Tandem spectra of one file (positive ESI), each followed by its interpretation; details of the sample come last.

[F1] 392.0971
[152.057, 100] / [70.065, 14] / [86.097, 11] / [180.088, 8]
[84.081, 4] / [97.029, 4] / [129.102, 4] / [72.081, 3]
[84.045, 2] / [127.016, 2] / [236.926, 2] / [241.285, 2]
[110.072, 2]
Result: Likely formula C12H18N5O8P ([M+H]+, ion C12H19N5O8P+). Class: Purine nucleotides. Retention time: 0.5 min.
Fragment ions: 70.065: C4H8N+; 84.081: C5H10N+; 86.097: C5H12N+; 97.029: C5H5O2+; 152.057: C5H6N5O+
Ranked candidates for C12H18N5O8P [M+H]+: 0.45 CCOP(=O)(O)OC1C(CO)OC(n2cnc3c(=O)[nH]c(N)nc32)C1O; 0.07 CCOP(=O)(O)OCC1OC(n2cnc3c(=O)[nH]c(N)nc32)C(O)C1O (in silico); 0.48 other

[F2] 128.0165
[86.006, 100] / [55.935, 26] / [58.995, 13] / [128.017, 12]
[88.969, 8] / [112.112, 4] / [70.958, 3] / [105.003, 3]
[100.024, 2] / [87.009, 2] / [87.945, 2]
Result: Composition C5H6NOS+; not identified further. Possibly formed in the source. Retention time: 1.1 min.
Fragment ions: 58.995: C2H3S+ (loss of C3H3NO); 86.006: C3H4NS+ (loss of C2H2O); 128.017: precursor

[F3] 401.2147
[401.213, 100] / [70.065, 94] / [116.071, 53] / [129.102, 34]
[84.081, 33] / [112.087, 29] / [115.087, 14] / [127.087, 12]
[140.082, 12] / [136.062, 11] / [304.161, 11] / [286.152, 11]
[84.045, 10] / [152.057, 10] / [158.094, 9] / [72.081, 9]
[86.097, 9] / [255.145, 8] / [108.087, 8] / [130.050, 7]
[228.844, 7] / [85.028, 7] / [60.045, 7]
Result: Likely formula C16H28N6O6 ([M+H]+, ion C16H29N6O6+). Class: Polypeptides. Retention time: 0.4 min.
Fragment ions: 60.045: C2H6NO+; 70.065: C4H8N+; 72.081: C4H10N+; 84.045: C4H6NO+; 84.081: C5H10N+; 85.028: C4H5O2+; 86.097: C5H12N+; 112.087: C5H10N3+; 115.087: C5H11N2O+; 116.071: C5H10NO2+; 127.087: C6H11N2O+; 129.102: C6H13N2O+; 130.050: C5H8NO3+; 136.062: C5H6N5+; 140.082: C6H10N3O+; 152.057: C5H6N5O+; 255.145: C11H19N4O3+ (loss of C5H10N2O3); 286.152: C11H20N5O4+ (loss of C5H9NO2); 304.161: C11H22N5O5+ (loss of C5H7NO); 401.213: precursor

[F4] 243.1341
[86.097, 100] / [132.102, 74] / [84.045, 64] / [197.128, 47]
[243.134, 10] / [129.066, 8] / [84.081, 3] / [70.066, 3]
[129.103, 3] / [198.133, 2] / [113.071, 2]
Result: Composition C11H19N2O4+; not identified further. Class: Carboxylic acids and derivatives. Retention time: 0.7 min.
Fragment ions: 84.045: C4H6NO+ (loss of C7H13NO3); 86.097: C5H12N+ (loss of C6H7NO4); 129.066: C5H9N2O2+ (loss of C6H10O2); 132.102: C6H14NO2+ (loss of C5H5NO2); 197.128: C10H17N2O2+ (loss of CH2O2); 243.134: precursor

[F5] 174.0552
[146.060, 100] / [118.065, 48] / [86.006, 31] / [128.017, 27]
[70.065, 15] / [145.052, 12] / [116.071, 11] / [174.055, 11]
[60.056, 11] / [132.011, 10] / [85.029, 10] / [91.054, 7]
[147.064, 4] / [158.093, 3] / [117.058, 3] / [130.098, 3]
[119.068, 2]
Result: Composition C10H8NO2+; not identified further. Retention time: 0.6 min.
Fragment ions: 85.029: C4H5O2+ (loss of C6H3N); 91.054: C7H7+ (loss of C3HNO2); 118.065: C8H8N+ (loss of C2O2); 145.052: C9H7NO+•; 146.060: C9H8NO+ (loss of CO); 174.055: precursor

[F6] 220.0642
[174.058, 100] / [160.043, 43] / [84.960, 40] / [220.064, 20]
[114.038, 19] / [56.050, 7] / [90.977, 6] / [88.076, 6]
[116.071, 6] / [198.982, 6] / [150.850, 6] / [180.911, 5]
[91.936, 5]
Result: Likely formula C8H13NO4S ([M+H]+, ion C8H14NO4S+). Class: Carboxylic acids and derivatives. Retention time: 1.7 min.
Fragment ions: 56.050: C3H6N+ (loss of C5H8O4S); 88.076: C4H10NO+ (loss of C4H4O3S); 114.038: C5H8NS+ (loss of C3H6O4); 116.071: C5H10NO2+ (loss of C3H4O2S); 160.043: C6H10NO2S+ (loss of C2H4O2); 174.058: C7H12NO2S+ (loss of CH2O2); 220.064: precursor
Ranked candidates for C8H13NO4S [M+H]+: 0.16 COC(=O)C(C)N1CSCC1C(=O)O (in silico); 0.84 other

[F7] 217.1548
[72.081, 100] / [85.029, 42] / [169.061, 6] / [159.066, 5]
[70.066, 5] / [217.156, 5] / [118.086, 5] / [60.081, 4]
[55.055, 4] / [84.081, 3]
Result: Likely formula C10H20N2O3 ([M+H]+, ion C10H21N2O3+). Class: Carboxylic acids and derivatives. Retention time: 0.5 min.
Fragment ions: 55.055: C4H7+ (loss of C6H14N2O3); 60.081: C3H10N+ (loss of C7H11NO3); 70.066: C4H8N+ (loss of C6H13NO3); 72.081: C4H10N+ (loss of C6H11NO3); 85.029: C4H5O2+ (loss of C6H16N2O); 118.086: C5H12NO2+ (loss of C5H9NO); 217.156: precursor
Ranked candidates for C10H20N2O3 [M+H]+: 0.21 Valylvaline, CC(C)C(N)C(=O)NC(C(=O)O)C(C)C; 0.03 2-(2-aminopentanoylamino)-3-methylbutanoic acid, CCCC(N)C(=O)NC(C(=O)O)C(C)C; 0.76 other

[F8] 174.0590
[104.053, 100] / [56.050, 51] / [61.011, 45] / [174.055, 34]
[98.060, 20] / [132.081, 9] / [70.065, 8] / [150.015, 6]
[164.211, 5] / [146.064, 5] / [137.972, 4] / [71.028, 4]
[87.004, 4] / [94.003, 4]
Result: [M+H-H2O]+, C7H13NO3S, CSCCC(N=C(C)O)C(=O)O, N-acetyl-dl-methionine [level 2]. Belongs to Organic acids and derivatives > Carboxylic acids and derivatives. Retention time: 2.1 min.
Fragment ions: 56.050: C3H6N+ (loss of C4H6O2S); 61.011: C2H5S+ (loss of C5H7NO2); 98.060: C5H8NO+ (loss of C2H4OS); 104.053: C4H10NS+ (loss of C3H2O2); 146.064: C6H12NOS+ (loss of CO)

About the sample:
Species: Mus musculus
Acquired on: Q Exactive
Preparation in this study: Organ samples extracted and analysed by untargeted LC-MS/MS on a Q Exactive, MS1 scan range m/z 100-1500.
Study design: Mice received a single intraperitoneal dose of ampicillin, vancomycin or PBS control, and organs were sampled 1 or 6 days later. This dataset holds non-gut and urogenital organ samples, analysed by untargeted LC-MS/MS to see how antibiotics change the metabolome across the body.
Sex: female
Project: ABX 3D Mouse Plates 22-28
